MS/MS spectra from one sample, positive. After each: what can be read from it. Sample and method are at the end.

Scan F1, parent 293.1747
20-100% | 191.1067 [C12H15O2+],193.1224,247.1695 [C16H23O2+ loss of CH2O2],275.1645 [C17H23O3+ loss of H2O],293.1755 [C17H25O4+ (precursor)]
0-20% | 163.1119 [C11H15O+],179.1068 [C11H15O2+],219.1018,219.1746 [C15H23O+ loss of C2H2O3],257.1539 [C17H21O2+ loss of 2 H2O]
-> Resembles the [M+H]+ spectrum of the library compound (CC(C(=O)O)=C1CCC2(C)CCC(=O)C(C)C2C1=O, m/z 265.1434); the precursor differs by +C2H4. So [M+H]+ of C17H24O4. The scaffold is a hypothesis. tR 9.8 min.

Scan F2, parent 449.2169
20-100% | 95.0856 [C7H11+],107.0856 [C8H11+],109.1013 [C8H13+],133.1017 [C10H13+],325.1794 [C21H25O3+],367.1884,371.1856 [C22H27O5+ loss of C2H6O3],385.2000,413.1961 [C24H29O6+ loss of 2 H2O],431.2056 [C24H31O7+ loss of H2O]
-> C24H33O8+; most likely C24H32O8 as [M+H]+. No structure assigned. tR 8.1 min.

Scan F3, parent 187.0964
20-100% | 111.0441 [C6H7O2+ loss of C3H8O2],155.0703 [C8H11O3+ loss of CH4O],187.0966 [C9H15O4+ (precursor)]
0-20% | 83.0493 [C5H7O+],89.0234 [C3H5O3+ loss of C6H10O],99.0804 [C6H11O+ loss of C3H4O3],101.0597 [C5H9O2+ loss of C4H6O2],115.0754 [C6H11O2+ loss of C3H4O2],127.0752 [C7H11O2+ loss of C2H4O2],129.0546 [C6H9O3+ loss of C3H6O]
-> The ion is C9H15O4+. tR 9.4 min.

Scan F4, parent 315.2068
20-100% | 259.1446 [C15H19N2O2+ loss of C4H8],315.2071 [C19H27N2O2+ (precursor)]
0-20% | 200.1310 [C13H16N2+•],212.2011,227.1554,241.1715,242.1780 [C16H22N2+•],244.1214 [C14H16N2O2+•],269.1540 [C18H21O2+ loss of CH6N2],300.1834 [C18H24N2O2+•]
-> The ion is C19H27N2O2+. tR 7.2 min.

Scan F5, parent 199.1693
20-100% | 81.0701 [C6H9+],95.0856 [C7H11+],107.0857 [C8H11+ loss of C4H12O2],121.1012 [C9H13+ loss of C3H10O2],123.1169 [C9H15+ loss of C3H8O2],125.0027,163.1483 [C12H19+ loss of 2 H2O],199.1692 [C12H23O2+ (precursor)]
0-20% | 83.0858 [C6H11+],93.0700 [C7H9+]
-> The ion is C12H23O2+. tR 8.7 min.

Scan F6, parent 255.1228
20-100% | 209.1173 [C12H17O3+ loss of CH2O2],237.1120 [C13H17O4+ loss of H2O]
0-20% | 111.0428,153.0547 [C8H9O3+],181.1224 [C11H17O2+ loss of C2H2O3],191.1067 [C12H15O2+ loss of CH2O2 + H2O],195.1382
-> The ion is C13H19O5+. tR 9.2 min.

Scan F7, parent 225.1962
20-100% | 100.1120 [C6H14N+ from *NC1CCCCC1],225.1961 [C13H25N2O+ (precursor)]
0-20% | 83.0856 [C6H11+ from *C1CCCCC1],143.1179 [C7H15N2O+ from *NC(=O)NC1CCCCC1]
-> [M+H]+ of C13H24N2O: Dicyclohexylurea, O=C(NC1CCCCC1)NC1CCCCC1. Class: Organic carbonic acids and derivatives. tR 8.5 min.
Ranked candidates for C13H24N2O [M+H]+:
- Dicyclohexylurea, O=C(NC1CCCCC1)NC1CCCCC1, p=0.98
- other, p=0.02

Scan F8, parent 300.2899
20-100% | 282.2794 [C18H36NO+ loss of H2O],300.2907 [C18H38NO2+ (precursor)]
0-20% | 86.0602,100.0757
-> C18H37NO2, seen as [M+H]+: SPB 18:1;O2. The places of the oxygens and of any double bond are not determined. (sphingoid base). tR 9.9 min.

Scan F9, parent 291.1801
20-100% | 89.0598 [C4H9O2+],111.0441 [C6H7O2+],155.0703 [C8H11O3+],163.1329 [C8H19O3+],173.0809 [C8H13O4+]
0-20% | 101.0597 [C5H9O2+],101.0961 [C6H13O+],107.0703 [C4H11O3+],129.0546 [C6H9O3+],145.1223 [C8H17O2+]
-> C14H27O6+; most likely C14H26O6 as [M+H]+. No structure assigned. tR 7.5 min.
Ranked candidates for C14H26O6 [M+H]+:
- 6-[2-(2-butoxyethoxy)ethoxy]-6-oxohexanoic acid, CCCCOCCOCCOC(=O)CCCCC(=O)O, p=0.46
- other, p=0.54

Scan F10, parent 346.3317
20-100% | 284.2950 [C18H38NO+ loss of C2H6O2],346.3324 [C20H44NO3+ (precursor)]
0-20% | 88.0759 [C4H10NO+],102.0915 [C5H12NO+],175.1122,176.1154,283.1699,305.1761,311.1650,329.1751
-> The ion is C20H44NO3+. tR 9.8 min.

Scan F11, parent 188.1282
20-100% | 83.0857 [C6H11+],111.0805 [C7H11O+ loss of C2H7NO2],128.1070 [C7H14NO+ loss of C2H4O2],139.0754 [C8H11O2+ loss of CH7NO],156.1021 [C8H14NO2+ loss of CH4O],157.0860 [C8H13O3+ loss of CH5N],174.1126 [C8H16NO3+ loss of CH2]
0-20% | 93.0700 [C7H9+ loss of C2H9NO3],110.0965 [C7H12N+ loss of C2H6O3],138.0914 [C8H12NO+ loss of CH6O2]
-> C9H18NO3+; most likely C9H17NO3 as [M+H]+. No structure assigned. tR 4.6 min.
Ranked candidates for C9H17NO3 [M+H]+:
- methyl 8-amino-8-oxooctanoate, COC(=O)CCCCCCC(N)=O, p=0.33
- 9-amino-9-oxononanoic acid, NC(=O)CCCCCCCC(=O)O, p=0.04
- other, p=0.63

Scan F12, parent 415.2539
20-100% | 89.0598 [C4H9O2+],133.0860 [C6H13O3+]
0-20% | 87.0442 [C4H7O2+],177.1123 [C8H17O4+]
-> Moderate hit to Nonaethylene glycol, C(CO)OCCOCCOCCOCCOCCOCCOCCOCCO; C18H38O10 as [M+H]+. The formula is firmer than the structure. Compound class: Organic oxygen compounds > Organooxygen compounds. tR 3.9 min.

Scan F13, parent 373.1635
20-100% | 373.1629 [C21H25O6+ (precursor)]
0-20% | 111.0805 [C7H11O+],225.1274 [C16H17O+],267.1376 [C18H19O2+],281.1536 [C19H21O2+ loss of C2H4O4],309.1847,327.1597 [C20H23O4+ loss of CH2O2],327.1958,355.1538 [C21H23O5+ loss of H2O],355.1920
-> The ion is C21H25O6+. May be an in-source fragment. tR 7.3 min.

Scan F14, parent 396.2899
20-100% | 93.0700 [C7H9+],94.0652 [C6H8N+],96.0808 [C6H10N+],108.0808 [C7H10N+],121.0649 [C8H9O+],121.1012 [C9H13+],136.0757 [C8H10NO+],188.1071 [C12H14NO+],378.2793 [C26H36NO+ loss of H2O]
0-20% | 269.1899 [C19H25O+]
-> The ion is C26H38NO2+. tR 9.8 min.

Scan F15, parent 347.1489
20-100% | 301.1440 [C18H21O4+ loss of CH2O2],329.1391 [C19H21O5+ loss of H2O],347.1483 [C19H23O6+ (precursor)]
0-20% | 213.1274 [C15H17O+],241.1228 [C16H17O2+],255.1386 [C17H19O2+ loss of C2H4O4],283.1333 [C18H19O3+ loss of CH2O2 + H2O],283.1696,301.1805,329.1762
-> The ion is C19H23O6+. tR 6.1 min.

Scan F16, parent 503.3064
20-100% | 89.0599 [C4H9O2+ from *CCOCCO],133.0861 [C6H13O3+ from *CCOCCOCCO]
0-20% | 87.0442 [C4H7O2+],177.1124 [C8H17O4+ from *CCOCCOCCOCCO]
-> undecaethylene glycol, C22H46O12, [M+H]+, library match (level 2). SMILES C(COCCOCCOCCOCCOCCO)OCCOCCOCCOCCOCCO. tR 4.3 min.

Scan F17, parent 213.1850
20-100% | 81.0701 [C6H9+],95.0856 [C7H11+],107.0856 [C8H11+],121.1012,135.1169 [C10H15+ loss of C3H10O2],213.1850 [C13H25O2+ (precursor)]
0-20% | 83.0857 [C6H11+],93.0699 [C7H9+],109.1013 [C8H13+],177.1638 [C13H21+ loss of 2 H2O]
-> C13H25O2+; most likely C13H24O2 as [M+H]+. No structure assigned. tR 9.6 min.

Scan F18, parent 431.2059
20-100% | 95.0493 [C6H7O+],95.0855 [C7H11+],119.0856 [C9H11+],121.1011 [C9H13+],197.1322 [C15H17+],225.1284 [C16H17O+],367.1912 [C23H27O4+ loss of CH2O2 + H2O],385.2014 [C23H29O5+ loss of CH2O2],395.1834,413.1959 [C24H29O6+ loss of H2O]
-> Ion formula probably C24H31O7+. tR 7.8 min.

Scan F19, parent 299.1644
20-100% | 137.0598 [C8H9O2+],299.1641 [C19H23O3+ (precursor)]
0-20% | 95.0857 [C7H11+],211.1118 [C15H15O+ loss of C4H8O2],211.1481 [C16H19+ loss of C3H4O3],239.1433 [C17H19O+ loss of C2H4O2],249.1492 [C15H21O3+ loss of C4H2],253.1589 [C18H21O+ loss of CH2O2],271.1699 [C18H23O2+ loss of CO],281.1532 [C19H21O2+ loss of H2O]
-> The ion is C19H23O3+. tR 9.6 min.

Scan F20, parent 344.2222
20-100% | 98.0601 [C5H8NO+],185.0962 [C13H13O+],202.1226 [C13H16NO+],344.2227 [C21H30NO3+ (precursor)]
0-20% | 123.0807 [C8H11O+],157.1013 [C12H13+],159.1169 [C12H15+],273.1642 [C21H21+ loss of H9NO3],291.1748 [C21H23O+ loss of 2 H2O + NH3],326.2125 [C21H28NO2+ loss of H2O]
-> The ion is C21H30NO3+. tR 8.2 min.

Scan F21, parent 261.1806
20-100% | 86.0601 [C4H8NO+],98.0727,100.0757 [C5H10NO+],114.0913 [C6H12NO+],128.1070 [C7H14NO+],142.1227 [C8H16NO+],156.1387 [C9H18NO+],185.1774,261.1831 [C12H25N2O4+ (precursor)]
0-20% | 115.0994
-> C12H25N2O4+; most likely C12H24N2O4 as [M+H]+. No structure assigned. tR 9.7 min.

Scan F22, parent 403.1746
20-100% | 403.1746 [C22H27O7+ (precursor)]
0-20% | 107.0857 [C8H11+],119.0858 [C9H11+],157.1017 [C12H13+],279.1382 [C19H19O2+],297.1485 [C19H21O3+],311.1640 [C20H23O3+ loss of C2H4O4],339.1597 [C21H23O4+ loss of CH2O2 + H2O],357.1703 [C21H25O5+ loss of CH2O2],385.1650 [C22H25O6+ loss of H2O]
-> The ion is C22H27O7+. tR 6.3 min.

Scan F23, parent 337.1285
20-100% | 231.1018 [C14H15O3+],245.1175 [C15H17O3+ loss of C2H4O4],255.1382,273.1131 [C16H17O4+ loss of CH2O2 + H2O],273.1491,291.1239 [C16H19O5+ loss of CH2O2],301.1442,319.1187 [C17H19O6+ loss of H2O],319.1559,337.1274 [C17H21O7+ (precursor)]
-> The ion is C17H21O7+. tR 5.0 min.

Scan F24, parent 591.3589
20-100% | 89.0599 [C4H9O2+ from *CCOCCO],133.0861 [C6H13O3+ from *CCOCCOCCO]
0-20% | 87.0442 [C4H7O2+],177.1125 [C8H17O4+ from *CCOCCOCCOCCO]
-> [M+H]+ of HO-PEG13-OH (C26H54O14); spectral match. O(CCOCCOCCOCCOCCO)CCOCCOCCOCCOCCOCCOCCOCCO. tR 4.6 min.

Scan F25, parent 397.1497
20-100% | 245.1170 [C15H17O3+],255.1025 [C16H15O3+],269.1176 [C17H17O3+],273.1127 [C16H17O4+],287.1281 [C17H19O4+],315.1234 [C18H19O5+ loss of CH6O4],333.1341 [C18H21O6+ loss of CH2O2 + H2O],361.1288 [C19H21O7+ loss of 2 H2O],379.1394 [C19H23O8+ loss of H2O],397.1479 [C19H25O9+ (precursor)]
-> The ion is C19H25O9+. tR 4.6 min.

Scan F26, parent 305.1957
20-100% | 89.0597 [C4H9O2+],111.0441 [C6H7O2+],115.0754 [C6H11O2+],129.0546 [C6H9O3+],155.0702 [C8H11O3+],161.0808 [C7H13O4+],187.0965 [C9H15O4+]
0-20% | 83.0492 [C5H7O+],143.0703 [C7H11O3+],145.1223 [C8H17O2+]
-> C15H29O6+; most likely C15H28O6 as [M+H]+. No structure assigned. tR 9.4 min.

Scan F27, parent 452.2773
20-100% | 311.2583 [C19H35O3+]
0-20% | 81.0701 [C6H9+],83.0858 [C6H11+],93.0697 [C7H9+],95.0856 [C7H11+],107.0859 [C8H11+],121.1015 [C9H13+],135.1172 [C10H15+],411.1747,452.2747 [C21H43NO7P+ (precursor)]
-> [M+H]+ of LPE 16:1, C21H42NO7P (rule-based lipid annotation). Double-bond position and branching are not determined. tR 9.8 min.

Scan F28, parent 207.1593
20-100% | 117.0911 [C6H13O2+ loss of C4H10O2],131.1068 [C7H15O2+ loss of C3H8O2],176.0708,190.0863
0-20% | 99.0808 [C6H11O+],119.0858 [C9H11+ loss of CH12O4],133.1015,148.0758,161.0960,189.0551
-> C10H23O4+; most likely C10H22O4 as [M+H]+. No structure assigned. Class: Organooxygen compounds. tR 4.6 min.

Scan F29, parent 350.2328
20-100% | 215.1435 [C15H19O+],297.1852 [C20H25O2+ loss of 2 H2O + NH3],315.1957 [C20H27O3+ loss of H2O + NH3],333.2055 [C20H29O4+ loss of NH3]
0-20% | 173.1326 [C13H17+],213.1274,255.1750 [C18H23O+ loss of C2H9NO3],269.1905 [C19H25O+ loss of CH7NO3],287.2009 [C19H27O2+ loss of CH5NO2],350.2329 [C20H32NO4+ (precursor)]
-> C20H32NO4+; most likely C20H28O4 as [M+NH4]+. No structure assigned. tR 9.5 min.

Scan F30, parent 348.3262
20-100% | 111.0441,219.1745 [C15H23O+]
0-20% | 101.0598,115.0754,129.0546,130.1591 [C8H20N+],135.1168 [C10H15+],143.0704,153.1275 [C10H17O+],161.0810
-> The ion is C23H42NO+. Class: Benzene and substituted derivatives. tR 9.7 min.

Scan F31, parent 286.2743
20-100% | 268.2636 [C17H34NO+ loss of H2O],286.2748 [C17H36NO2+ (precursor)]
0-20% | 86.0601 [C4H8NO+],100.0758 [C5H10NO+],251.2007
-> C17H36NO2+; most likely C17H35NO2 as [M+H]+. No structure assigned. tR 9.5 min.

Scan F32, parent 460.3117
20-100% | 89.0598 [C4H9O2+],133.0860 [C6H13O3+],177.1122 [C8H17O4+],415.2549 [C18H39O10+ loss of C2H7N]
0-20% | 361.1308,365.1214,379.1432,389.1203,407.1342,425.1471
-> C20H46NO10+; most likely C20H42O10 as [M+NH4]+. No structure assigned. Class: Organooxygen compounds. tR 3.9 min.

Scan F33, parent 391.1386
20-100% | 149.0235 [C8H5O3+],391.1383 [C20H23O8+ (precursor)]
0-20% | 167.0339 [C8H7O4+],271.1338 [C17H19O3+],299.1283 [C18H19O4+ loss of C2H4O4],327.1232 [C19H19O5+ loss of CH2O2 + H2O],327.1608,345.1331 [C19H21O6+ loss of CH2O2],373.1304,373.1695
-> Ion formula probably C20H23O8+. This ion alone may not settle the call. tR 4.7 min.

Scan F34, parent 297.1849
20-100% | 119.0856 [C9H11+],251.1798 [C19H23+ loss of CH2O2],297.1851 [C20H25O2+ (precursor)]
0-20% | 133.1014 [C10H13+],159.1169 [C12H15+],209.1328 [C16H17+ loss of C4H8O2],232.9283,237.1643 [C18H21+ loss of C2H4O2],250.9386,279.1752 [C20H23O+ loss of H2O]
-> The ion is C20H25O2+. tR 9.1 min.

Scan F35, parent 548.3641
20-100% | 89.0599 [C4H9O2+],133.0861 [C6H13O3+],177.1123 [C8H17O4+]
0-20% | 87.0442 [C4H7O2+],283.1759 [C12H27O7+],503.3066 [C22H47O12+ loss of C2H7N],548.3619 [C24H54NO12+ (precursor)]
-> C24H54NO12+; most likely C24H50O12 as [M+NH4]+. No structure assigned. Class: Organooxygen compounds. tR 4.3 min.
Ranked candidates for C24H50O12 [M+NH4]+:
- CCOCCOCCOCCOCCOCCOCCOCCOCCOCCOCCOCCO (in silico), p=0.13
- other, p=0.87

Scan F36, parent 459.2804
20-100% | 89.0599 [C4H9O2+ from *CCOCCO],133.0861 [C6H13O3+ from *CCOCCOCCO]
0-20% | 87.0443 [C4H7O2+],177.1125 [C8H17O4+ from *CCOCCOCCOCCO]
-> [M+H]+ of C20H42O11: decaethylene glycol, OCCOCCOCCOCCOCCOCCOCCOCCOCCOCCO. tR 4.1 min.
Ranked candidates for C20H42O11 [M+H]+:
- decaethylene glycol, OCCOCCOCCOCCOCCOCCOCCOCCOCCOCCO, p=0.92
- other, p=0.08

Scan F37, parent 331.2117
20-100% | 101.0596 [C5H9O2+],107.0857 [C8H11+],111.0440 [C6H7O2+],115.0757 [C6H11O2+],129.0546 [C6H9O3+],135.1172 [C10H15+],153.1270 [C10H17O+],267.1736,285.1851,313.1790
-> C17H31O6+; most likely C17H30O6 as [M+H]+. No structure assigned. tR 9.7 min.

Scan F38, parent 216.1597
20-100% | 135.1169 [C10H15+ loss of CH7NO3],152.1436 [C10H18N+ loss of CH2O2 + H2O],198.1490 [C11H20NO2+ loss of H2O]
0-20% | 81.0701 [C6H9+],93.0700 [C7H9+],97.0648 [C6H9O+],107.0856 [C8H11+],153.1276 [C10H17O+ loss of CH5NO2],170.1541 [C10H20NO+ loss of CH2O2],180.1384 [C11H18NO+ loss of 2 H2O]
-> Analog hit: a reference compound | CCCC(C)CC(CN)CC(=O)O | [M+H]+ | delta +27.9949 | +CO. That gives C11H21NO3 ([M+H]+). The link is tentative. tR 5.9 min.

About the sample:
Source given for the study: environmental samples
Instrument: Q Exactive
Material: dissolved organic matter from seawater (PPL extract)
Extract: solid phase extraction (PPL), methanol
Method: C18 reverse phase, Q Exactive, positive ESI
Dataset: Lab ETNP 2017 and 2018
